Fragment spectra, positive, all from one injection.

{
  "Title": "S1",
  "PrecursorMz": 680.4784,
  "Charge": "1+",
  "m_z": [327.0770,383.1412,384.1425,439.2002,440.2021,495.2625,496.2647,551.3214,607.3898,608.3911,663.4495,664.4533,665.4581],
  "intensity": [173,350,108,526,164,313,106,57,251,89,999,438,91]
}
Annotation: Composition C42H67NO4P+; not identified further. (p = 0.94). It comes off at 33.9 min.
Fragment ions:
383.1412 C22H24O4P+
439.2002 C26H32O4P+
495.2625 C30H40O4P+
551.3214 C34H48O4P+
607.3898 C38H56O4P+ (loss of C4H11N)
663.4495 C42H64O4P+ (loss of NH3)

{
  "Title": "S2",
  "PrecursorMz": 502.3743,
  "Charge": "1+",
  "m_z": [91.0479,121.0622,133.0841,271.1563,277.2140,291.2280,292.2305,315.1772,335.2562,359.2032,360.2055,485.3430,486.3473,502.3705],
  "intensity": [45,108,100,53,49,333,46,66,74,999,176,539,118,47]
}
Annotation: Ion C27H52NO7+, likely [M+NH4]+ of C27H48O7; structure open. (p = 0.95). It comes off at 25.5 min.
Structure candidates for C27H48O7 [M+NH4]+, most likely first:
CCCCCCC(C)(C)c1ccc(OCCOCCOCCOCCOCCOCCO)cc1 0.16
CCCCCCCCCc1ccc(OCCOCCOCCOCCOCCOCCO)cc1 0.04
other 0.80
Fragment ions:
315.1772 C16H27O6+
359.2032 C18H31O7+
485.3430 C27H49O7+ (loss of NH3)
502.3705 precursor

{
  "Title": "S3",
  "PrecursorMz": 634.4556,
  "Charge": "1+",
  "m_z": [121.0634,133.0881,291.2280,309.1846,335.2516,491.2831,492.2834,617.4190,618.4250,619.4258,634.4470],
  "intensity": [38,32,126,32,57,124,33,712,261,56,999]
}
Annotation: Composition C33H64NO10+; not identified further. (p = 0.91). It comes off at 25.0 min.
Fragment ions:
121.0634 C8H9O+
291.2280 C19H31O2+
309.1846 C21H25O2+
491.2831 C24H43O10+
492.2834 C23H42NO10+
617.4190 C33H61O10+ (loss of NH3)
634.4470 precursor

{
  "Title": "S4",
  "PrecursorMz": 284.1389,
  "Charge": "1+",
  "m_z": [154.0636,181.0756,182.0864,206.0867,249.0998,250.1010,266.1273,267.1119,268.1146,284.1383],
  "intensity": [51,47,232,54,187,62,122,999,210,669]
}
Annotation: Ion C16H18N3O2+, likely [M+H]+ of C16H17N3O2; structure open. (p = 0.99). It comes off at 6.5 min.
Structure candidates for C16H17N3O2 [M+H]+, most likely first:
NC(=O)C(CCO)Cc1nccc2c1[nH]c1ccccc12 (in silico) 0.16
other 0.84
Fragment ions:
154.0636 C11H8N+
181.0756 C12H9N2+
249.0998 C16H13N2O+ (loss of H2O + NH3)
266.1273 C16H16N3O+ (loss of H2O)
267.1119 C16H15N2O2+ (loss of NH3)
284.1383 precursor

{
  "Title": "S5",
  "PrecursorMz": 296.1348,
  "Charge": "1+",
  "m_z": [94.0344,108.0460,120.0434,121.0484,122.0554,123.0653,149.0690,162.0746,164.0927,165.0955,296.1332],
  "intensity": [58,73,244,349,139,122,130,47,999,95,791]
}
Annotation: Putatively N6,N6-Dimethyladenosine (C12H17N5O4, [M+H]+): CN(C)c1ncnc2c1ncn2C1OC(CO)C(O)C1O. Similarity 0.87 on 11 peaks. It comes off at 4.7 min.
Fragment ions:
120.0434 C7H6NO+
162.0746 C6H12NO4+
164.0927 C7H10N5+ (piece *n1cnc2c(N(C)C)ncnc21)
296.1332 precursor

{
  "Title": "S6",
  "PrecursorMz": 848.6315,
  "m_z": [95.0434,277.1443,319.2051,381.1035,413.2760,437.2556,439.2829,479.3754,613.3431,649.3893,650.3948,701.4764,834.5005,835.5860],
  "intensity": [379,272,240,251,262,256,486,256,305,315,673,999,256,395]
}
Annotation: Unknown. It comes off at 28.5 min.

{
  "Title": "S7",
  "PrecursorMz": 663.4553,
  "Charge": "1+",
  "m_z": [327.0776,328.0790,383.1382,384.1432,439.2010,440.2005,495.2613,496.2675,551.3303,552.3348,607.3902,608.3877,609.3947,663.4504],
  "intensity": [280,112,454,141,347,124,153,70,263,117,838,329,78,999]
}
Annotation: C42H63O4P, [M+H]+: Tris(2,4-di-tert-butylphenyl)phosphate or an isomer (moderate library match). c1cc(OP(=O)(Oc2ccc(C(C)(C)C)cc2C(C)(C)C)Oc2ccc(C(C)(C)C)cc2C(C)(C)C)c(C(C)(C)C)cc1C(C)(C)C. It comes off at 34.1 min.
Fragment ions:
383.1382 C22H24O4P+
439.2010 C26H32O4P+
551.3303 C34H48O4P+
607.3902 C38H56O4P+ (loss of C4H8)
663.4504 precursor

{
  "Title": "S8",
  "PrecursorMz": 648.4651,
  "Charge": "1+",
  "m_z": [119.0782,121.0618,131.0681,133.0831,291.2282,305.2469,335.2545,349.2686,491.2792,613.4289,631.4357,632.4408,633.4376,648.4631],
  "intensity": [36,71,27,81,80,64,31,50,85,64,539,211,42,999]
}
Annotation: Composition C34H66NO10+; not identified further. (p = 0.93). It comes off at 26.6 min.
Fragment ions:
131.0681 C6H11O3+
291.2282 C19H31O2+
305.2469 C20H33O2+
335.2545 C21H35O3+
349.2686 C22H37O3+
491.2792 C24H43O10+
613.4289 C34H61O9+ (loss of H2O + NH3)
631.4357 C34H63O10+ (loss of NH3)
648.4631 precursor

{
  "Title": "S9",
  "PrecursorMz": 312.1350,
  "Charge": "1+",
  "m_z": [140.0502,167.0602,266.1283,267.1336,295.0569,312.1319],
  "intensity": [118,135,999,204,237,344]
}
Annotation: Ion C17H18N3O3+, likely [M+H]+ of C17H17N3O3; structure open. (p = 1.00). It comes off at 18.4 min.
Structure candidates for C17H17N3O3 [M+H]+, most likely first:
CC(C)C(NC(=O)c1cc2c(cn1)[nH]c1ccccc12)C(=O)O 0.46
other 0.54
Fragment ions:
140.0502 C10H6N+
167.0602 C11H7N2+
266.1283 C16H16N3O+ (loss of CH2O2)
312.1319 precursor

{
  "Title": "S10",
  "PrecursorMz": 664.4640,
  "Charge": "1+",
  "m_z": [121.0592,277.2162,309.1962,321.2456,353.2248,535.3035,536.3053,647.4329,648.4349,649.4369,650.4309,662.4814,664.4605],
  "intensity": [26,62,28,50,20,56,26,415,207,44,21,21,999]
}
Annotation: Composition C34H66NO11+; not identified further. (p = 0.97). It comes off at 23.6 min.
Fragment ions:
277.2162 C18H29O2+
353.2248 C27H29+
535.3035 C26H47O11+
647.4329 C34H63O11+ (loss of NH3)
664.4605 precursor

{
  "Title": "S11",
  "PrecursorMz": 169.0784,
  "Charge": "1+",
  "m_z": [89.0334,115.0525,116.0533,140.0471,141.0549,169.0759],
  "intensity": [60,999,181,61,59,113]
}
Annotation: Ion C11H9N2+, likely [M+H]+ of C11H8N2; structure open. Class: Indoles and derivatives. (p = 0.90). It comes off at 6.5 min.
Structure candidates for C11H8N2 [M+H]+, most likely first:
Norharman, c1ccc2c(c1)[nH]c1cnccc12 0.06
Carboline, c1ccc2c(c1)[nH]c1ncccc12 0.05
other 0.89
Fragment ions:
115.0525 C9H7+ (loss of C2H2N2)
140.0471 C10H6N+ (loss of CH3N)
169.0759 precursor

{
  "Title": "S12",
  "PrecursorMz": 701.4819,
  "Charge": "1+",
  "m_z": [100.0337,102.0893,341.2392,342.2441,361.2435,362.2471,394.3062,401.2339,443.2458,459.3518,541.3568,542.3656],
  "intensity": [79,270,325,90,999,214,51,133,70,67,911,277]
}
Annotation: Level 3: related to the [M+H]+ ion of C2 acyl DFO-D, CCC(=O)N(O)CCCCCNC(=O)CCC(=O)N(O)CCCCCNC(=O)CCC(=O)N(O)CCCCCNC(C)=O, with +C6H12 (+84.0939 Da). 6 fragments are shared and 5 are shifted. So [M+H]+ of C34H64N6O9. The scaffold is a hypothesis. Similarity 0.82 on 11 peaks. It comes off at 15.0 min.

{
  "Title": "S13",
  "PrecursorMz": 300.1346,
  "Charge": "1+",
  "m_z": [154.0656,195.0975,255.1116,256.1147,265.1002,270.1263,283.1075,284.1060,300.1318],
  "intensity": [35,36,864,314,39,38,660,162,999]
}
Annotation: Ion C16H18N3O3+, likely [M+H]+ of C16H17N3O3; structure open. (p = 0.94). It comes off at 6.3 min.
Fragment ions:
154.0656 C11H8N+
255.1116 C15H15N2O2+ (loss of CH3NO)
283.1075 C16H15N2O3+ (loss of NH3)
300.1318 precursor

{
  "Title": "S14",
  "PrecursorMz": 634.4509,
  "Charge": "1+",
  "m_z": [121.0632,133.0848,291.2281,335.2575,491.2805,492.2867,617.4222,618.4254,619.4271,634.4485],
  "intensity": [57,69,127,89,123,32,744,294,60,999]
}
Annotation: Composition C33H64NO10+; not identified further. (p = 0.91). It comes off at 25.3 min.
Fragment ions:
121.0632 C8H9O+
133.0848 C6H13O3+
291.2281 C19H31O2+
335.2575 C21H35O3+
491.2805 C24H43O10+
617.4222 C33H61O10+ (loss of NH3)
634.4485 precursor

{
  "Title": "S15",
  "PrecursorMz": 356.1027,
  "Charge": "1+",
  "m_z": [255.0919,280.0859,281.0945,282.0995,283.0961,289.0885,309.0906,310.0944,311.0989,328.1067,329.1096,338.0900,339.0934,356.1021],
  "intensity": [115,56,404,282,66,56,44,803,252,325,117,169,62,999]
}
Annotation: Ion C21H14N3O3+, likely [M+H]+ of C21H13N3O3; structure open. (p = 0.96). It comes off at 19.0 min.
Structure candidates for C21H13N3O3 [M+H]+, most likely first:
O=C(O)c1cc2c([nH]c3ccccc32)c(=O)c(-c2c[nH]c3ccccc23)n1 0.33
Pityriacitrin B, O=C(O)c1cc2c([nH]c3ccccc32)c(C(=O)c2c[nH]c3ccccc23)n1 0.04
other 0.63
Fragment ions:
255.0919 C18H11N2+
280.0859 C19H10N3+ (loss of C2H4O3)
282.0995 C19H12N3+ (loss of C2H2O3)
310.0944 C20H12N3O+ (loss of CH2O2)
328.1067 C20H14N3O2+ (loss of CO)
338.0900 C21H12N3O2+ (loss of H2O)
356.1021 precursor

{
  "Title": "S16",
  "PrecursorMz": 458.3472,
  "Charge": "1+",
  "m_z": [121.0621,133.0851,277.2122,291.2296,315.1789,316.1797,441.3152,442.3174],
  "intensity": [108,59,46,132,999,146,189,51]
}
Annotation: Ion C25H48NO6+, likely [M+NH4]+ of C25H44O6; structure open. (p = 0.93). It comes off at 25.7 min.
Structure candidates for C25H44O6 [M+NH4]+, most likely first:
CCCCCCC(C)(C)c1ccc(OCCOCCOCCOCCOCCO)cc1 0.26
CCCCCCCCCc1ccc(OCCOCCOCCOCCOCCO)cc1 0.11
CCCCCC(C)(CC)c1ccc(OCCOCCOCCOCCOCCO)cc1 0.04
other 0.59
Fragment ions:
315.1789 C16H27O6+
441.3152 C25H45O6+ (loss of NH3)

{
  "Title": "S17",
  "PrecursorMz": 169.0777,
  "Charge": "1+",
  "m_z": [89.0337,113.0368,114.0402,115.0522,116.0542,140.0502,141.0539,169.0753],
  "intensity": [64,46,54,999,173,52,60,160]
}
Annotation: Ion C11H9N2+, likely [M+H]+ of C11H8N2; structure open. (p = 0.90). It comes off at 6.4 min.
Structure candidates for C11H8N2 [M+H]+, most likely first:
Norharman, c1ccc2c(c1)[nH]c1cnccc12 0.06
Carboline, c1ccc2c(c1)[nH]c1ncccc12 0.05
other 0.89
Fragment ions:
113.0368 C9H5+ (loss of C2H4N2)
115.0522 C9H7+ (loss of C2H2N2)
140.0502 C10H6N+ (loss of CH3N)
169.0753 precursor

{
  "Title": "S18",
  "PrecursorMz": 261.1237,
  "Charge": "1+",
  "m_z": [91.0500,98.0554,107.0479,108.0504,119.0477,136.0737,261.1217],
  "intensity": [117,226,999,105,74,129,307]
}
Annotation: Formula C14H16N2O3, ion [M+H]+. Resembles cyclo(tyrosyl-prolyl) (O=C1C(Cc2ccc(O)cc2)N=C(O)C2CCCN12) but not peak for peak; possibly an isomer. It comes off at 5.7 min.
Fragment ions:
91.0500 C2H7N2O2+
107.0479 C7H7O+
119.0477 C8H7O+
136.0737 C8H10NO+
261.1217 precursor

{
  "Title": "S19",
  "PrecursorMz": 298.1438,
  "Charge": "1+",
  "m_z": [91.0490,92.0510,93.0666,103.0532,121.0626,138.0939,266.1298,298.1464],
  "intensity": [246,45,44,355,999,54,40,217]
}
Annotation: Composition C18H20NO3+; not identified further. (p = 0.93). It comes off at 16.0 min.
Fragment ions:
103.0532 C8H7+
121.0626 C8H9O+

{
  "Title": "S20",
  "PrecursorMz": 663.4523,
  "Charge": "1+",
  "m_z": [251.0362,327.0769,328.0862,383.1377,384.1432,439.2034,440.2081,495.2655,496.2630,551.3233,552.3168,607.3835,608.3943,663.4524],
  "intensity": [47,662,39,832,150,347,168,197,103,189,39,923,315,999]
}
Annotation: Composition C42H64O4P+; not identified further. Class: Organic phosphoric acids and derivatives. (p = 0.94). It comes off at 34.0 min.
Fragment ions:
383.1377 C22H24O4P+
439.2034 C26H32O4P+
495.2655 C30H40O4P+
551.3233 C34H48O4P+
607.3835 C38H56O4P+ (loss of C4H8)
663.4524 precursor

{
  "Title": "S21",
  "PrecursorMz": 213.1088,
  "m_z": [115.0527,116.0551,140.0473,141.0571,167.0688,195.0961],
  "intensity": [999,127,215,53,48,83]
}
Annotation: Unassigned. It comes off at 7.1 min.

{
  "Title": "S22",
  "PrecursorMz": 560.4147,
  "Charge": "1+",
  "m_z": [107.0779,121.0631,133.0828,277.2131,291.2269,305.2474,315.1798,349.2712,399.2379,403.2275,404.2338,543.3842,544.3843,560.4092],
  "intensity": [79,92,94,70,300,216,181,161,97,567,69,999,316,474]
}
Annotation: Composition C30H58NO8+; not identified further. (p = 0.94). It comes off at 26.6 min.
Fragment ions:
121.0631 C8H9O+
277.2131 C18H29O2+
305.2474 C20H33O2+
315.1798 C16H27O6+
403.2275 C20H35O8+
543.3842 C30H55O8+ (loss of NH3)
544.3843 C29H54NO8+ (loss of CH4)
560.4092 precursor

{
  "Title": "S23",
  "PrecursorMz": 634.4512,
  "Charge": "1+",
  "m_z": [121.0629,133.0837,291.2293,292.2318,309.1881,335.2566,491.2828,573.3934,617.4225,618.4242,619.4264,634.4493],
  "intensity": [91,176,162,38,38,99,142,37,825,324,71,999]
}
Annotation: Composition C33H64NO10+; not identified further. (p = 0.91). It comes off at 25.5 min.
Fragment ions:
121.0629 C8H9O+
133.0837 C6H13O3+
291.2293 C19H31O2+
309.1881 C14H29O7+
335.2566 C21H35O3+
491.2828 C24H43O10+
573.3934 C31H57O9+ (loss of C2H7NO)
617.4225 C33H61O10+ (loss of NH3)
634.4493 precursor

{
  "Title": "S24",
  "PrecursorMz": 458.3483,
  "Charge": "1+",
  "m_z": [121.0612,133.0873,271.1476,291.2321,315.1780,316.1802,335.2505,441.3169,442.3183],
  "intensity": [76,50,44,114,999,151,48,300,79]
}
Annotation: Ion C25H48NO6+, likely [M+NH4]+ of C25H44O6; structure open. (p = 0.92). It comes off at 25.6 min.
Structure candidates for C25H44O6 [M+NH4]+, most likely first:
CCCCCCC(C)(C)c1ccc(OCCOCCOCCOCCOCCO)cc1 0.26
CCCCCCCCCc1ccc(OCCOCCOCCOCCOCCO)cc1 0.11
CCCCCC(C)(CC)c1ccc(OCCOCCOCCOCCOCCO)cc1 0.04
other 0.59
Fragment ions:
315.1780 C16H27O6+
441.3169 C25H45O6+ (loss of NH3)

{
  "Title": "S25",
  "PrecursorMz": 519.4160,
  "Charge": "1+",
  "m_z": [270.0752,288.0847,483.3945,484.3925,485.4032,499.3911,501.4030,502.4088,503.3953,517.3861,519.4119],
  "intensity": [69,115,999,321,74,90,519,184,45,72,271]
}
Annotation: Ion C31H55N2O4+, likely [M+H]+ of C31H54N2O4; structure open. (p = 0.92). It comes off at 17.8 min.
Structure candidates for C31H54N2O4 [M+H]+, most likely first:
CC(=O)NCCCCCNC(=O)CCC(C)C1CCC2C3CCC4CC(O)CCC4(C)C3CC(O)C12C (in silico) 0.16
other 0.84
Fragment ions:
483.3945 C31H51N2O2+ (loss of 2 H2O)
501.4030 C31H53N2O3+ (loss of H2O)
519.4119 precursor

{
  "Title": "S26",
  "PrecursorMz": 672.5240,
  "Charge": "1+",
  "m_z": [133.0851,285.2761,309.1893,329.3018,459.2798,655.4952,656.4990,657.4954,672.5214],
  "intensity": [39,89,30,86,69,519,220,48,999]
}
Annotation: Composition C34H74NO11+; not identified further. (p = 0.97). It comes off at 30.2 min.
Fragment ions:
133.0851 C6H13O3+
285.2761 C18H37O2+
309.1893 C14H29O7+
329.3018 C20H41O3+
459.2798 C20H43O11+
655.4952 C34H71O11+ (loss of NH3)
672.5214 precursor

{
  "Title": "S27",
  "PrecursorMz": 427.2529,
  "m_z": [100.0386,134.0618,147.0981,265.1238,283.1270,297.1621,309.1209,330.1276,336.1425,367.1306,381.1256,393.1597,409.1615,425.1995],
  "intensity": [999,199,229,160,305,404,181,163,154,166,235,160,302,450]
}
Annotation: No confident match or formula. It comes off at 7.8 min.

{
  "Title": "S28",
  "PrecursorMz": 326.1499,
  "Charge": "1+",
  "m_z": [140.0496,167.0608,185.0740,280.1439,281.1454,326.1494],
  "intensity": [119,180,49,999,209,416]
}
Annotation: Ion C18H20N3O3+, likely [M+H]+ of C18H19N3O3; structure open. (p = 1.00). It comes off at 20.0 min.
Structure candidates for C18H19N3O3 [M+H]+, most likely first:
CC(C)CC(NC(=O)c1cc2c(cn1)[nH]c1ccccc12)C(=O)O 0.09
CCC(C)C(NC(=O)c1cc2c(cn1)[nH]c1ccccc12)C(=O)O 0.05
other 0.86
Fragment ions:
140.0496 C10H6N+
167.0608 C11H7N2+
280.1439 C17H18N3O+ (loss of CH2O2)
326.1494 precursor

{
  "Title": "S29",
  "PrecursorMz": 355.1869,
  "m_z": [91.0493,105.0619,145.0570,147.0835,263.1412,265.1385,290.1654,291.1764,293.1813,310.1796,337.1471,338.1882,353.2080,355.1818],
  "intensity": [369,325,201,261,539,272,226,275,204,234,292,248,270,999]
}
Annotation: No confident match or formula. It comes off at 13.5 min.

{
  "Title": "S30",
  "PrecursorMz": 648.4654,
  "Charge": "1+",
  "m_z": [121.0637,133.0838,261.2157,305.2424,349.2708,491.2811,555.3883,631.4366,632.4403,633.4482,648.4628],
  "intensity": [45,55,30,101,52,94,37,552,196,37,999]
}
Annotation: Composition C34H66NO10+; not identified further. (p = 0.93). It comes off at 26.4 min.
Fragment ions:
121.0637 C8H9O+
305.2424 C20H33O2+
349.2708 C22H37O3+
491.2811 C24H43O10+
555.3883 C31H55O8+ (loss of C3H11NO2)
631.4366 C34H63O10+ (loss of NH3)
648.4628 precursor

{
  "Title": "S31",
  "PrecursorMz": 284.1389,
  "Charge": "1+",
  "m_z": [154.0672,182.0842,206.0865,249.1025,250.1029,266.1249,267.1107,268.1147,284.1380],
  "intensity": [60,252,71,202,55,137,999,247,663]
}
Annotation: Ion C16H18N3O2+, likely [M+H]+ of C16H17N3O2; structure open. (p = 0.99). It comes off at 6.5 min.
Structure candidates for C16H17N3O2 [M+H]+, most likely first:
NC(=O)C(CCO)Cc1nccc2c1[nH]c1ccccc12 (in silico) 0.16
other 0.84
Fragment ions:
249.1025 C16H13N2O+ (loss of H2O + NH3)
266.1249 C16H16N3O+ (loss of H2O)
267.1107 C16H15N2O2+ (loss of NH3)
284.1380 precursor

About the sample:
Source: Bacteria (unidentified marine isolate)
Instrument: micrOTOF-Q II
Medium: A1 liquid medium
Insecticidal activity class: C
Material: bacterial culture extract
Extract: ethyl acetate
Method: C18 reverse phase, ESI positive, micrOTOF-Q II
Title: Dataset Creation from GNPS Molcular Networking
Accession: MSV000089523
